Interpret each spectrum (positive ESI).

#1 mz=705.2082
85.0290 (21, C4H5O2+), 91.0395 (11, C3H7O3+), 97.0289 (34, C5H5O2+), 127.0392 (49, C6H7O3+), 141.0183 (29, C6H5O4+), 145.0496 (26, C6H9O4+), 159.0291 (7, C6H7O5+), 163.0602 (34, C6H11O5+), 187.0602 (100, C8H11O5+), 205.0706 (54, C8H13O6+)
Call: Composition C26H41O22+; not identified further. Likely class: Organooxygen compounds. Estimated probability 0.96. Retention time: 6.5 min.

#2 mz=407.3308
95.0860 (67, C7H11+), 189.1638 (6, C14H21+), 201.1637 (5, C15H21+), 203.1431 (9, C14H19O+), 203.1791 (6, C15H23+), 217.1590 (8, C15H21O+), 257.1896 (4, C18H25O+), 313.2525 (20, C22H33O+ (loss of C7H10)), 389.3201 (9, C29H41+ (loss of H2O)), 407.3307 (100, C29H43O+ precursor)
Call: Composition C29H43O+; not identified further. Estimated probability 0.99. Retention time: 6.4 min.

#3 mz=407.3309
95.0860 (64, C7H11+), 189.1642 (6, C14H21+), 201.1636 (6, C15H21+), 203.1437 (7, C14H19O+), 203.1793 (6, C15H23+), 217.1591 (9, C15H21O+), 271.2054 (3, C19H27O+), 313.2520 (17, C22H33O+ (loss of C7H10)), 389.3196 (9, C29H41+ (loss of H2O)), 407.3307 (100, C29H43O+ precursor)
Call: Composition C29H43O+; not identified further. Estimated probability 0.99. Retention time: 6.5 min.

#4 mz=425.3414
59.0499 (14, C3H7O+), 95.0859 (57, C7H11+), 175.1483 (11, C13H19+), 189.1636 (19, C14H21+), 191.1790 (30, C14H23+), 203.1799 (11, C15H23+), 217.1590 (11, C15H21O+), 313.2525 (17, C22H33O+), 407.3309 (100, C29H43O+ (loss of H2O)), 425.3401 (70, C29H45O2+ precursor)
Call: Composition C29H45O2+; not identified further. Estimated probability 1.00. Retention time: 6.4 min.

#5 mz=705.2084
85.0289 (24, C4H5O2+), 91.0395 (12, C3H7O3+), 97.0289 (35, C5H5O2+), 127.0391 (57, C6H7O3+), 141.0182 (38, C6H5O4+), 145.0496 (33, C6H9O4+), 159.0286 (10, C6H7O5+), 163.0602 (39, C6H11O5+), 187.0601 (100, C8H11O5+), 205.0706 (63, C8H13O6+)
Call: Composition C26H41O22+; not identified further. Likely class: Organooxygen compounds. Estimated probability 0.96. Retention time: 6.4 min.

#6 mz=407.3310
95.0860 (67, C7H11+), 169.0259 (4), 189.1638 (5, C14H21+), 203.1432 (8, C14H19O+), 203.1789 (4, C15H23+), 217.1584 (7, C15H21O+), 313.2525 (18, C22H33O+ (loss of C7H10)), 337.3218 (7), 389.3215 (10, C29H41+ (loss of H2O)), 407.3308 (100, C29H43O+ precursor)
Call: Composition C29H43O+; not identified further. Estimated probability 0.99. Retention time: 6.4 min.

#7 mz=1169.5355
365.1053 (100, C12H22NaO11+), 385.0746 (3), 727.1900 (85, C26H40NaO22+), 1169.5344 (63, C55H86NaO25+ precursor)
Call: Likely formula C55H86O25 ([M+Na]+, ion C55H86NaO25+). Likely class: Prenol lipids. Estimated probability 0.99. Retention time: 6.4 min.
Candidates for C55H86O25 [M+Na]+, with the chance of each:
Camellioside B, CC(=O)OC1C(CO)OC(OC2C(OC3CCC4(C)C(CCC5(C)C4CC=C4C6CC(C)(C)CCC6(O)C(=O)CC45C)C3(C)C)OC(C(=O)O)C(O)C2OC2OC(CO)C(O)C(O)C2OC2OC(CO)C(O)C(O)C2O)C(O)C1O 45%
Camellidin I, CC(=O)OC12CC(C)(C)CCC1C(=O)CC1(C)C2=CCC2C3(C)CCC(OC4OC(C(=O)O)C(OC5OC(CO)C(O)C(O)C5OC5OC(CO)C(O)C(O)C5O)C(O)C4OC4OC(CO)C(O)C(O)C4O)C(C)(C)C3CCC21C 9%
CC(=O)OC12CC(C)(C)CCC1C(=O)CC1(C)C2=CCC2C3(C)CCC(OC4OC(C(=O)O)C(O)C(OC5OC(CO)C(O)C(O)C5OC5OC(CO)C(O)C(O)C5O)C4OC4OC(CO)C(O)C(O)C4O)C(C)(C)C3CCC21C 5%
CC(=O)OC12CC(C)(C)CCC1C(=O)CC1(C)C2=CCC2C3(C)CCC(OC4OC(C(=O)O)C(OC5OC(CO)C(OC6OC(CO)C(O)C(O)C6O)C(O)C5O)C(O)C4OC4OC(CO)C(O)C(O)C4O)C(C)(C)C3CCC21C 3%
other 38%

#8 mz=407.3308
95.0860 (62, C7H11+), 189.1640 (6, C14H21+), 201.1638 (5, C15H21+), 203.1431 (9, C14H19O+), 203.1794 (7, C15H23+), 217.1587 (9, C15H21O+), 257.1895 (4, C18H25O+), 313.2524 (18, C22H33O+ (loss of C7H10)), 389.3198 (9, C29H41+ (loss of H2O)), 407.3307 (100, C29H43O+ precursor)
Call: Composition C29H43O+; not identified further. Estimated probability 0.99. Retention time: 6.4 min.

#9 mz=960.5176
85.0289 (19, C4H5O2+), 91.0395 (16, C3H7O3+), 97.0289 (18, C5H5O2+), 127.0391 (25, C6H7O3+), 141.0182 (44, C6H5O4+), 145.0496 (39, C6H9O4+), 159.0288 (20, C6H7O5+), 163.0601 (100, C6H11O5+), 407.3307 (47, C29H43O+), 425.3397 (16)
Call: Likely formula C47H74O19 ([M+NH4]+, ion C47H78NO19+). Estimated probability 0.98. Retention time: 6.4 min.

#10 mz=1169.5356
365.1051 (100, C12H22NaO11+), 385.0708 (8, C23H13O6+), 727.1898 (89, C26H40NaO22+), 1169.5352 (91, C55H86NaO25+ precursor)
Call: Likely formula C55H86O25 ([M+Na]+, ion C55H86NaO25+). Likely class: Prenol lipids. Estimated probability 0.99. Retention time: 6.5 min.
Candidates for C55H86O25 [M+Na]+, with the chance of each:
Camellioside B, CC(=O)OC1C(CO)OC(OC2C(OC3CCC4(C)C(CCC5(C)C4CC=C4C6CC(C)(C)CCC6(O)C(=O)CC45C)C3(C)C)OC(C(=O)O)C(O)C2OC2OC(CO)C(O)C(O)C2OC2OC(CO)C(O)C(O)C2O)C(O)C1O 45%
Camellidin I, CC(=O)OC12CC(C)(C)CCC1C(=O)CC1(C)C2=CCC2C3(C)CCC(OC4OC(C(=O)O)C(OC5OC(CO)C(O)C(O)C5OC5OC(CO)C(O)C(O)C5O)C(O)C4OC4OC(CO)C(O)C(O)C4O)C(C)(C)C3CCC21C 9%
CC(=O)OC12CC(C)(C)CCC1C(=O)CC1(C)C2=CCC2C3(C)CCC(OC4OC(C(=O)O)C(O)C(OC5OC(CO)C(O)C(O)C5OC5OC(CO)C(O)C(O)C5O)C4OC4OC(CO)C(O)C(O)C4O)C(C)(C)C3CCC21C 5%
CC(=O)OC12CC(C)(C)CCC1C(=O)CC1(C)C2=CCC2C3(C)CCC(OC4OC(C(=O)O)C(OC5OC(CO)C(OC6OC(CO)C(O)C(O)C6O)C(O)C5O)C(O)C4OC4OC(CO)C(O)C(O)C4O)C(C)(C)C3CCC21C 3%
other 38%

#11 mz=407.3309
95.0860 (70, C7H11+), 189.1635 (6, C14H21+), 201.1638 (6, C15H21+), 203.1432 (9, C14H19O+), 203.1792 (5, C15H23+), 217.1588 (9, C15H21O+), 271.2061 (3, C19H27O+), 313.2524 (20, C22H33O+ (loss of C7H10)), 389.3197 (10, C29H41+ (loss of H2O)), 407.3306 (100, C29H43O+ precursor)
Call: Composition C29H43O+; not identified further. Estimated probability 0.99. Retention time: 6.4 min.

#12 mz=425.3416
95.0860 (59, C7H11+), 135.1171 (8, C10H15+), 189.1638 (21, C14H21+), 191.1794 (27, C14H23+), 203.1432 (10, C14H19O+), 203.1797 (8, C15H23+), 217.1589 (14, C15H21O+), 313.2527 (17, C22H33O+), 407.3307 (100, C29H43O+ (loss of H2O)), 425.3410 (49, C29H45O2+ precursor)
Call: Composition C29H45O2+; not identified further. Estimated probability 1.00. Retention time: 6.4 min.

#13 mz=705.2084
85.0290 (20, C4H5O2+), 97.0288 (20, C5H5O2+), 127.0393 (33, C6H7O3+), 133.0503 (8, C5H9O4+), 141.0181 (14, C6H5O4+), 145.0495 (26, C6H9O4+), 163.0600 (21, C6H11O5+), 187.0600 (79, C8H11O5+), 205.0710 (100, C8H13O6+), 337.8251 (8)
Call: Composition C26H41O22+; not identified further. Likely class: Organooxygen compounds. Estimated probability 0.96. Retention time: 6.5 min.

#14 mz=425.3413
95.0860 (55, C7H11+), 135.1169 (7, C10H15+), 189.1638 (21, C14H21+), 191.1794 (28, C14H23+), 203.1431 (12, C14H19O+), 203.1795 (8, C15H23+), 217.1587 (15, C15H21O+), 313.2527 (18, C22H33O+), 407.3307 (100, C29H43O+ (loss of H2O)), 425.3413 (56, C29H45O2+ precursor)
Call: Composition C29H45O2+; not identified further. Estimated probability 1.00. Retention time: 6.4 min.

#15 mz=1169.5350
365.1053 (100, C12H22NaO11+), 727.1901 (86, C26H40NaO22+), 1169.5341 (71, C55H86NaO25+ precursor)
Call: Likely formula C55H86O25 ([M+Na]+, ion C55H86NaO25+). Likely class: Prenol lipids. Estimated probability 0.99. Retention time: 6.5 min.
Candidates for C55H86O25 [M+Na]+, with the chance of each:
Camellioside B, CC(=O)OC1C(CO)OC(OC2C(OC3CCC4(C)C(CCC5(C)C4CC=C4C6CC(C)(C)CCC6(O)C(=O)CC45C)C3(C)C)OC(C(=O)O)C(O)C2OC2OC(CO)C(O)C(O)C2OC2OC(CO)C(O)C(O)C2O)C(O)C1O 45%
Camellidin I, CC(=O)OC12CC(C)(C)CCC1C(=O)CC1(C)C2=CCC2C3(C)CCC(OC4OC(C(=O)O)C(OC5OC(CO)C(O)C(O)C5OC5OC(CO)C(O)C(O)C5O)C(O)C4OC4OC(CO)C(O)C(O)C4O)C(C)(C)C3CCC21C 9%
CC(=O)OC12CC(C)(C)CCC1C(=O)CC1(C)C2=CCC2C3(C)CCC(OC4OC(C(=O)O)C(O)C(OC5OC(CO)C(O)C(O)C5OC5OC(CO)C(O)C(O)C5O)C4OC4OC(CO)C(O)C(O)C4O)C(C)(C)C3CCC21C 5%
CC(=O)OC12CC(C)(C)CCC1C(=O)CC1(C)C2=CCC2C3(C)CCC(OC4OC(C(=O)O)C(OC5OC(CO)C(OC6OC(CO)C(O)C(O)C6O)C(O)C5O)C(O)C4OC4OC(CO)C(O)C(O)C4O)C(C)(C)C3CCC21C 3%
other 38%

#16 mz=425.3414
95.0860 (60, C7H11+), 189.1636 (21, C14H21+), 191.1795 (28, C14H23+), 203.1431 (10, C14H19O+), 203.1796 (9, C15H23+), 217.1588 (17, C15H21O+), 313.2523 (19, C22H33O+), 345.0605 (50), 407.3308 (100, C29H43O+ (loss of H2O)), 425.3412 (61, C29H45O2+ precursor)
Call: Composition C29H45O2+; not identified further. Estimated probability 1.00. Retention time: 6.5 min.

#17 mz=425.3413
95.0860 (54, C7H11+), 135.1171 (9, C10H15+), 189.1638 (24, C14H21+), 191.1794 (31, C14H23+), 203.1428 (11, C14H19O+), 203.1798 (10, C15H23+), 217.1589 (15, C15H21O+), 313.2525 (16, C22H33O+), 407.3307 (100, C29H43O+ (loss of H2O)), 425.3413 (58, C29H45O2+ precursor)
Call: Composition C29H45O2+; not identified further. Estimated probability 1.00. Retention time: 6.4 min.

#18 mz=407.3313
95.0860 (83, C7H11+), 189.1638 (5, C14H21+), 201.1635 (6, C15H21+), 203.1436 (7, C14H19O+), 203.1795 (7, C15H23+), 217.1588 (8, C15H21O+), 257.1909 (5, C18H25O+), 313.2526 (24, C22H33O+ (loss of C7H10)), 389.3197 (10, C29H41+ (loss of H2O)), 407.3306 (100, C29H43O+ precursor)
Call: Composition C29H43O+; not identified further. Estimated probability 0.99. Retention time: 6.4 min.

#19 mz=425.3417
95.0860 (60, C7H11+), 135.1167 (8, C10H15+), 189.1636 (22, C14H21+), 191.1795 (30, C14H23+), 203.1432 (10, C14H19O+), 203.1791 (10, C15H23+), 217.1588 (16, C15H21O+), 313.2525 (19, C22H33O+), 407.3307 (100, C29H43O+ (loss of H2O)), 425.3404 (42, C29H45O2+ precursor)
Call: Composition C29H45O2+; not identified further. Estimated probability 1.00. Retention time: 6.4 min.

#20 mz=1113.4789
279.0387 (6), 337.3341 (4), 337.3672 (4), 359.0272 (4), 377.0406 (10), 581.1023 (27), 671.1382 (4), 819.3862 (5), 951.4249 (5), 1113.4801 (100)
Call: Not annotated. Retention time: 6.4 min.

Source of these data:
Sample origin: Neolitsea sericea
Instrument: Orbitrap Fusion
Sample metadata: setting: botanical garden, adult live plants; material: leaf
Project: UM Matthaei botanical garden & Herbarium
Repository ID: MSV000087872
